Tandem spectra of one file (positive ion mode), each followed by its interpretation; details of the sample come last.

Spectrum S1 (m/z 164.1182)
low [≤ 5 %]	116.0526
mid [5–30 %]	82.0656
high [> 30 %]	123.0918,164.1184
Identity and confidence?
Composition C9H14N3+; not identified further. It comes off at 0.1 min.
Assigned peaks: 82.0656 C5H8N+; 123.0918 C7H11N2+; 164.1184 C9H14N3+ precursor

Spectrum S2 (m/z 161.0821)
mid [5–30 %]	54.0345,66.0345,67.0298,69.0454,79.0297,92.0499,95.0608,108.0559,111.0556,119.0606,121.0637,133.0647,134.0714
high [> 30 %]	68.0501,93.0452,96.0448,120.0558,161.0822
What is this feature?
Composition C8H9N4+; not identified further. It comes off at 0.1 min.
Assigned peaks: 54.0345 C3H4N+; 66.0345 C4H4N+; 67.0298 C3H3N2+; 68.0501 C4H6N+; 69.0454 C3H5N2+; 79.0297 C4H3N2+; 92.0499 C6H6N+; 93.0452 C5H5N2+; 95.0608 C5H7N2+; 108.0559 C5H6N3+; 119.0606 C7H7N2+; 120.0558 C6H6N3+; 121.0637 C6H7N3+•; 134.0714 C7H8N3+; 161.0822 C8H9N4+ precursor

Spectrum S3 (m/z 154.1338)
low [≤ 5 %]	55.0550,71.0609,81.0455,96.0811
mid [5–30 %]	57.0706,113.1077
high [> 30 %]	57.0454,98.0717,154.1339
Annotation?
Likely formula C8H15N3 ([M+H]+, ion C8H16N3+). It comes off at 0.2 min.
Assigned peaks: 57.0454 C2H5N2+; 57.0706 C4H9+; 98.0717 C4H8N3+; 113.1077 C6H13N2+; 154.1339 C8H16N3+ precursor

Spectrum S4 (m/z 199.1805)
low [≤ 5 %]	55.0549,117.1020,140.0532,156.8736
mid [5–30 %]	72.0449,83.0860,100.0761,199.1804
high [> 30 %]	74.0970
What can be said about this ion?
Likely formula C11H22N2O ([M+H]+, ion C11H23N2O+). Likely class: Organic carbonic acids and derivatives. It comes off at 0.3 min.
Possible structures for C11H22N2O [M+H]+ (probability): 3-cyclohexyl-1,1-diethylurea, CCN(CC)C(=O)NC1CCCCC1 (20%); something else (80%)
Assigned peaks: 72.0449 C3H6NO+; 74.0970 C4H12N+; 83.0860 C6H11+; 100.0761 C5H10NO+; 199.1804 C11H23N2O+ precursor

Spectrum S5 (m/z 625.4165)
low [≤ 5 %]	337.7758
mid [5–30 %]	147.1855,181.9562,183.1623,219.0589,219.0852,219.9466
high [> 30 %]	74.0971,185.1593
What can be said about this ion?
No confident match or formula. It comes off at 0.4 min.

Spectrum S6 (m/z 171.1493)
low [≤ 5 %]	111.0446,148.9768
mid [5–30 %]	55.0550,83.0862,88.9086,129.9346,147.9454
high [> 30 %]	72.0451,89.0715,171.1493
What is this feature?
Likely formula C9H18N2O ([M+H]+, ion C9H19N2O+). It comes off at 0.4 min.
Possible structures for C9H18N2O [M+H]+ (probability): 3-Cyclohexyl-1,1-dimethylurea, CN(C)C(=O)NC1CCCCC1 (36%); something else (64%)
Assigned peaks: 55.0550 C4H7+; 72.0451 C3H6NO+; 83.0862 C6H11+; 89.0715 C3H9N2O+; 171.1493 C9H19N2O+ precursor

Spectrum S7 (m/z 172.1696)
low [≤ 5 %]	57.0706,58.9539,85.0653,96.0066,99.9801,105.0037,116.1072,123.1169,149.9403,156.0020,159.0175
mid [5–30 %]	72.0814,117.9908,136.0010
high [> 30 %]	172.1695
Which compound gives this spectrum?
Likely formula C10H21NO ([M+H]+, ion C10H22NO+). It comes off at 0.7 min.
Possible structures for C10H21NO [M+H]+ (probability): 1,2,2,6,6-Pentamethylpiperidin-4-ol, CN1C(C)(C)CC(O)CC1(C)C (43%); something else (57%)
Assigned peaks: 57.0706 C4H9+; 72.0814 C4H10N+; 85.0653 C5H9O+; 116.1072 C6H14NO+; 123.1169 C9H15+; 172.1695 C10H22NO+ precursor

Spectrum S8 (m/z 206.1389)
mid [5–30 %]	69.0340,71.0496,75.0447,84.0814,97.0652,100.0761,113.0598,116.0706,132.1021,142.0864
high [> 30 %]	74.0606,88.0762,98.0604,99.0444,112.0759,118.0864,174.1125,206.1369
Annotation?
Composition C9H20NO4+; not identified further. It comes off at 0.8 min.
Assigned peaks: 69.0340 C4H5O+; 71.0496 C4H7O+; 74.0606 C3H8NO+; 75.0447 C3H7O2+; 84.0814 C5H10N+; 88.0762 C4H10NO+; 97.0652 C6H9O+; 98.0604 C5H8NO+; 99.0444 C5H7O2+; 100.0761 C5H10NO+; 112.0759 C6H10NO+; 113.0598 C6H9O2+; 116.0706 C5H10NO2+; 118.0864 C5H12NO2+; 132.1021 C6H14NO2+; 142.0864 C7H12NO2+; 174.1125 C8H16NO3+

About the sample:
Source given for the study: environmental samples
Instrument: Q Exactive
Run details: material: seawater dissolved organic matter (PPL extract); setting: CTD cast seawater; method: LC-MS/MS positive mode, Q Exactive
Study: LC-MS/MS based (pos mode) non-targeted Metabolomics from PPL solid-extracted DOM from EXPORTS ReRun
